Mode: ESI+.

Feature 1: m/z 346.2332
1) [86.097, 100.0] [C5H12N+]
2) [199.180, 40.2] [C11H23N2O+]
3) [215.139, 6.9] [C10H19N2O3+]
4) [227.175, 12.5] [C12H23N2O2+]
5) [233.149, 4.6] [C10H21N2O4+]
6) [323.054, 2.5]
What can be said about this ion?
C16H32N3O5+; most likely C16H31N3O5 as [M+H]+. No structure assigned. Class: Polypeptides. It comes off at 1.7 min.

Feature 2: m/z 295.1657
1) [84.045, 4.1] [C4H6NO+]
2) [86.097, 31.9] [C5H12N+]
3) [91.054, 5.0] [C7H7+]
4) [119.049, 7.2] [C8H7O+]
5) [120.081, 21.5] [C8H10N+]
6) [136.076, 100.0] [C8H10NO+]
7) [158.059, 2.6]
8) [166.087, 11.2] [C9H12NO2+]
9) [249.159, 2.7] [C14H21N2O2+ (CH2O2 lost)]
10) [295.167, 7.3] [precursor]
What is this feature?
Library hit: H-Tyr-Leu-OH; C15H22N2O4; [M+H]+; C(C(C)C)C(NC(=O)C(N)Cc1ccc(O)cc1)C(=O)O. Stereochemistry is not determined. Compound class: Organic acids and derivatives > Carboxylic acids and derivatives. It comes off at 1.5 min.

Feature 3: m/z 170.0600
1) [84.054, 3.9]
2) [115.054, 11.1] [C9H7+ (C2HNO lost)]
3) [126.091, 8.8]
4) [129.021, 4.5]
5) [135.044, 6.6]
6) [142.065, 17.9] [C10H8N+ (CO lost)]
7) [147.029, 4.8]
8) [153.055, 7.1]
9) [170.060, 100.0] [precursor]
What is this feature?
The ion is C11H8NO+. It comes off at 1.8 min.
Possible structures for C11H9NO2 [M+H-H2O]+ (probability): Indoleacrylic acid, O=C(O)C=Cc1c[nH]c2ccccc12, p=0.30; 3-amino-2-naphthoic acid, Nc1cc2ccccc2cc1C(=O)O, p=0.05; none of these, p=0.65

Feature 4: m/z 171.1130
1) [69.070, 7.4] [C5H9+]
2) [72.081, 3.9]
3) [75.056, 25.8] [C2H7N2O+ (C6H8O lost)]
4) [86.097, 100.0] [C5H12N+ (C3H3NO2 lost)]
5) [89.071, 2.6]
6) [143.118, 33.4] [C7H15N2O+ (CO lost)]
Annotation?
The ion is C8H15N2O2+. Class: Carboxylic acids and derivatives. It comes off at 1.9 min.
Possible structures (probability): Gly-Ile, CCC(C)C(NC(=O)CN)C(=O)O as [M+H-H2O]+, p=0.30; CCC(C)C1NC(=O)CNC1=O as [M+H]+, p=0.07; Gly-Leu, CC(C)CC(NC(=O)CN)C(=O)O as [M+H-H2O]+, p=0.03; none of these, p=0.60

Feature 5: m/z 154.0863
1) [80.050, 2.0]
2) [81.070, 7.1] [C6H9+ (C2H3NO2 lost)]
3) [91.054, 12.9] [C7H7+ (CH5NO2 lost)]
4) [93.057, 3.6]
5) [108.081, 100.0] [C7H10N+ (CH2O2 lost)]
6) [126.091, 21.4] [C7H12NO+ (CO lost)]
7) [136.076, 15.8] [C8H10NO+ (H2O lost)]
8) [154.086, 50.9] [precursor]
Identity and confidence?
The ion is C8H12NO2+. It comes off at 1.9 min.

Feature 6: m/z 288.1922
1) [72.081, 10.8] [C4H10N+]
2) [75.056, 13.4] [C2H7N2O+]
3) [86.097, 28.5] [C5H12N+]
4) [118.086, 6.3] [C5H12NO2+]
5) [129.103, 5.2] [C6H13N2O+]
6) [130.086, 12.6] [C6H12NO2+]
7) [143.118, 100.0] [C7H15N2O+]
8) [160.917, 2.3]
9) [171.113, 17.9] [C8H15N2O2+]
10) [246.171, 5.9] [C12H24NO4+ (CH2N2 lost)]
Annotation?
C13H26N3O4+; most likely C13H25N3O4 as [M+H]+. No structure assigned. It comes off at 1.9 min.
Possible structures for C13H25N3O4 [M+H]+ (probability): Gly-Ile-Val, CCC(C)C(NC(=O)CN)C(=O)NC(C(=O)O)C(C)C, p=0.23; Gly-Leu-Val, CC(C)CC(NC(=O)CN)C(=O)NC(C(=O)O)C(C)C, p=0.07; none of these, p=0.70

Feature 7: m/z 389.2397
1) [72.081, 100.0] [C4H10N+]
2) [75.056, 7.5] [C2H7N2O+]
3) [86.097, 23.0] [C5H12N+]
4) [120.065, 5.1] [C4H10NO3+]
5) [143.118, 61.1] [C7H15N2O+]
6) [171.113, 33.0] [C8H15N2O2+]
7) [201.123, 8.4] [C9H17N2O3+]
8) [219.134, 20.4] [C9H19N2O4+]
9) [225.159, 5.9] [C12H21N2O2+]
10) [270.182, 5.2] [C13H24N3O3+]
What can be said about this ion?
C17H33N4O6+; most likely C17H32N4O6 as [M+H]+. No structure assigned. Class: Polypeptides. It comes off at 1.5 min.
Possible structures for C17H32N4O6 [M+H]+ (probability): CCC(C)C(NC(=O)CN)C(=O)NC(C(=O)NC(C(=O)O)C(C)O)C(C)C (in silico), p=0.13; none of these, p=0.87

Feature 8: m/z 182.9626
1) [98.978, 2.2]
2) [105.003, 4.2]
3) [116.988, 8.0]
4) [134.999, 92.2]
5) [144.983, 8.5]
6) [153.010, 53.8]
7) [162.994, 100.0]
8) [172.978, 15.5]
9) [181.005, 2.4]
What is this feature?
Unassigned. It comes off at 1.5 min.

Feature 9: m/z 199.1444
1) [55.055, 3.1]
2) [72.081, 100.0] [C4H10N+]
3) [84.960, 5.4]
4) [86.097, 13.7] [C5H12N+]
5) [171.150, 10.2] [C9H19N2O+ (CO lost)]
Identity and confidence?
The ion is C10H19N2O2+. It comes off at 1.9 min.
Possible structures (probability): 3,6-Diisopropylpiperazine-2,5-dione, CC(C)C1NC(=O)C(C(C)C)NC1=O as [M+H]+, p=0.20; Valylvaline, CC(C)C(N)C(=O)NC(C(=O)O)C(C)C as [M+H-H2O]+, p=0.06; 3-propan-2-yl-6-propylpiperazine-2,5-dione, CCCC1NC(=O)C(C(C)C)NC1=O as [M+H]+, p=0.04; none of these, p=0.70

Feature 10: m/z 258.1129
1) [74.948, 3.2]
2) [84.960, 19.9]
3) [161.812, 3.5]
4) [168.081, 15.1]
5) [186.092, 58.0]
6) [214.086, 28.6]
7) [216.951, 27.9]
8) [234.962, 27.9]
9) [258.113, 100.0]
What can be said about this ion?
Unassigned. It comes off at 1.4 min.

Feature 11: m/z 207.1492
1) [91.054, 5.0] [C7H7+]
2) [147.116, 5.6] [C11H15+ (CH4N2O lost)]
3) [150.128, 3.6] [C10H16N+ (C2H3NO lost)]
4) [152.108, 4.1] [C9H14NO+ (C3H5N lost)]
5) [164.107, 3.5] [C10H14NO+ (C2H5N lost)]
6) [178.123, 81.9] [C11H16NO+ (CH3N lost)]
7) [190.076, 7.4]
8) [190.123, 29.2] [C12H16NO+ (NH3 lost)]
9) [192.112, 3.4]
10) [207.150, 100.0] [precursor]
Identity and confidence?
C12H19N2O+; most likely C12H18N2O as [M+H]+. No structure assigned. It comes off at 1.5 min.
Possible structures for C12H18N2O [M+H]+ (probability): 2-cyclohexyl-4,5,6,7-tetrahydro-[1,3]oxazolo[5,4-c]pyridine, C1CCC(c2nc3c(o2)CNCC3)CC1, p=0.10; none of these, p=0.90

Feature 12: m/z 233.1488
1) [60.045, 39.8] [C2H6NO+]
2) [76.103, 5.8]
3) [86.097, 100.0] [C5H12N+]
4) [87.056, 7.8] [C3H7N2O+]
5) [137.046, 7.5]
6) [146.118, 95.2] [C7H16NO2+ (C3H5NO2 lost)]
7) [173.128, 48.9] [C8H17N2O2+ (C2H4O2 lost)]
8) [205.955, 6.4]
9) [233.152, 10.1] [precursor]
What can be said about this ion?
C10H21N2O4+; most likely C10H20N2O4 as [M+H]+. No structure assigned. Class: Carboxylic acids and derivatives. It comes off at 1.9 min.
Possible structures for C10H20N2O4 [M+H]+ (probability): CCC(C)C(NC(=O)C(N)CO)C(=O)OC (in silico), p=0.12; none of these, p=0.88

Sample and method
Source given for the study: environmental samples
MS platform: Q Exactive
Preparation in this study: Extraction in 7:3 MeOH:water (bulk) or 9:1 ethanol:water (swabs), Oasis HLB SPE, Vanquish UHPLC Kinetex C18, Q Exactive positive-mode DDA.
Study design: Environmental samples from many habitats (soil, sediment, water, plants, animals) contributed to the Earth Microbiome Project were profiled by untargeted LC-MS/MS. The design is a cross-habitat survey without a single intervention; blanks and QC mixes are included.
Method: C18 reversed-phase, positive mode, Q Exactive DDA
Dataset: Earth Microbiome Project - EMP500 - Metabolomics v2 - Q-Exactive
